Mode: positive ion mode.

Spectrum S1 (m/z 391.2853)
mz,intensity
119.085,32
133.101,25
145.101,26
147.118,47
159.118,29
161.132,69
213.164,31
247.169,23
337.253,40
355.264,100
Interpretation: C24H39O4+; most likely C24H38O4 as [M+H]+. No structure assigned. Class: Steroids and steroid derivatives. (p = 0.79). Retention time: 4.8 min.
Structure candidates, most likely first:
- CC(CCC(=O)O)C1CCC2C3CC(=O)C4CC(O)CCC4(C)C3CCC12C as [M+H]+ (16%)
- 3beta,7beta-Dihydroxychol-5-en-24-oic Acid, CC(CCC(=O)O)C1CCC2C3C(O)C=C4CC(O)CCC4(C)C3CCC12C as [M+H]+ (6%)
- Muricholic acid, CC(CCC(=O)O)C1CCC2C3C(O)C(O)C4CC(O)CCC4(C)C3CCC12C as [M+H-H2O]+ (4%)
- 12alpha-hydroxy-3-oxo-5beta-cholan-24-oate, CC(CCC(=O)O)C1CCC2C3CCC4CC(=O)CCC4(C)C3CC(O)C12C as [M+H]+ (4%)
- other (70%)
Fragment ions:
- 355.264 = C24H35O2+
- 337.253 = C24H33O+
- 247.169 = C16H23O2+
- 213.164 = C16H21+
- 161.132 = C12H17+
- 159.118 = C12H15+
- 147.118 = C11H15+
- 145.101 = C11H13+
- 133.101 = C10H13+

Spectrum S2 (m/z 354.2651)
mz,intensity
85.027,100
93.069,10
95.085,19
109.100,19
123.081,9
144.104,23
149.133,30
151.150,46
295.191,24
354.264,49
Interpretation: [M+H]+ of CAR 13:2, C20H35NO4 (rule-based lipid annotation). Retention time: 5.0 min.
Fragment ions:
- 354.264 = C20H36NO4+ (precursor)
- 295.191 = C17H27O4+
- 149.133 = C11H17+
- 123.081 = C8H11O+
- 109.100 = C8H13+

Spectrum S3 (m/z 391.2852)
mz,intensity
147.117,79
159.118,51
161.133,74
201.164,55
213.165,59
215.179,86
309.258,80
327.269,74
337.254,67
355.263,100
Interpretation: [M+H]+, C24H38O4, CC(CCC(=O)O)C1CCC2C3CCC4CC(O)CCC4(C)C3CC(=O)C12C, 12-Ketolithocholic acid [level 2]. Retention time: 5.4 min.
Fragment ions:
- 355.263 = C24H35O2+
- 337.254 = C24H33O+
- 327.269 = C23H35O+
- 309.258 = C23H33+
- 215.179 = C16H23+
- 213.165 = C16H21+
- 201.164 = C15H21+
- 161.133 = C12H17+
- 159.118 = C12H15+
- 147.117 = C11H15+

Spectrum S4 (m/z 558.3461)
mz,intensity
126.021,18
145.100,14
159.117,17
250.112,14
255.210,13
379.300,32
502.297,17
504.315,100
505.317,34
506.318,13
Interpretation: C29H52NO7S+; most likely C29H51NO7S as [M+H]+. No structure assigned. Class: Steroids and steroid derivatives. (p = 0.90). Retention time: 5.1 min.
Structure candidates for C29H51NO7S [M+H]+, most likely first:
- CC(CCCC(C)C1CCC2C3C(O)CC4CC(O)CCC4(C)C3CC(O)C12C)C(=O)NCCS(=O)(=O)O (44%)
- other (56%)
Fragment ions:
- 504.315 = C29H46NO4S+
- 379.300 = C27H39O+
- 255.210 = C19H27+
- 250.112 = C10H20NO4S+
- 159.117 = C12H15+
- 126.021 = C2H8NO3S+

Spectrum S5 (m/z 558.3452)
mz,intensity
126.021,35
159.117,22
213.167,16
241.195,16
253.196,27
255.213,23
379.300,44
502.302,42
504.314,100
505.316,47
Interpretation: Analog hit: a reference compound | CC(CCC(O)C(C)C(=O)NCCS(=O)(=O)O)C1CCC2C3C(O)CC4CC(O)CCC4(C)C3CC(O)C12C | [M+H]+ | delta -15.9949 | -O. That gives C29H51NO7S ([M+H]+). The scaffold is a hypothesis. Retention time: 5.1 min.
Fragment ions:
- 504.314 = C29H46NO4S+
- 379.300 = C27H39O+
- 255.213 = C16H31S+
- 253.196 = C19H25+
- 241.195 = C18H25+
- 213.167 = C13H25S+
- 159.117 = C12H15+
- 126.021 = C2H8NO3S+

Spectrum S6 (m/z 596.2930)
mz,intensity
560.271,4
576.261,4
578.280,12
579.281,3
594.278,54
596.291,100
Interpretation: Best formula C32H34FN9O2 as [M+H]+; not identified further. Retention time: 5.1 min.
Fragment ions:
- 596.291 = C32H35FN9O2+ (precursor)
- 578.280 = C32H33FN9O+
- 560.271 = C32H31FN9+

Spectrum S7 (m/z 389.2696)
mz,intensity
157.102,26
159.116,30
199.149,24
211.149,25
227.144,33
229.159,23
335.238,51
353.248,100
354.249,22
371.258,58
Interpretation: Ion formula C24H37O4+; adduct and structure open. Class: Steroids and steroid derivatives. (p = 1.00). Retention time: 4.6 min.
Structure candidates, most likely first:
- 3,12-Diketocholanic acid, CC(CCC(=O)O)C1CCC2C3CCC4CC(=O)CCC4(C)C3CC(=O)C12C as [M+H]+ (30%)
- 3-Dehydrocholic acid, CC(CCC(=O)O)C1CCC2C3C(O)CC4CC(=O)CCC4(C)C3CC(O)C12C as [M+H-H2O]+ (16%)
- other (54%)
Fragment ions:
- 371.258 = C24H35O3+
- 353.248 = C24H33O2+
- 335.238 = C24H31O+
- 229.159 = C16H21O+
- 227.144 = C16H19O+
- 211.149 = C16H19+
- 199.149 = C15H19+
- 159.116 = C12H15+
- 157.102 = C12H13+

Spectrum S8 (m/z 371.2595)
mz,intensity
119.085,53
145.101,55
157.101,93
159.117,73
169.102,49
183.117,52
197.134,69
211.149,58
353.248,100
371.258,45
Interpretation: Ion formula C24H35O3+; adduct and structure open. (p = 1.00). Retention time: 4.6 min.
Fragment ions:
- 371.258 = C24H35O3+ (precursor)
- 353.248 = C24H33O2+
- 211.149 = C16H19+
- 197.134 = C15H17+
- 183.117 = C14H15+
- 169.102 = C13H13+
- 159.117 = C12H15+
- 157.101 = C12H13+
- 145.101 = C11H13+
- 119.085 = C9H11+

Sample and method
Organism: Acinonyx jubatus
Acquired on: maXis
Dataset: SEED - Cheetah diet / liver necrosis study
Tags: cheetah, liver, diet, food, fecal
MassIVE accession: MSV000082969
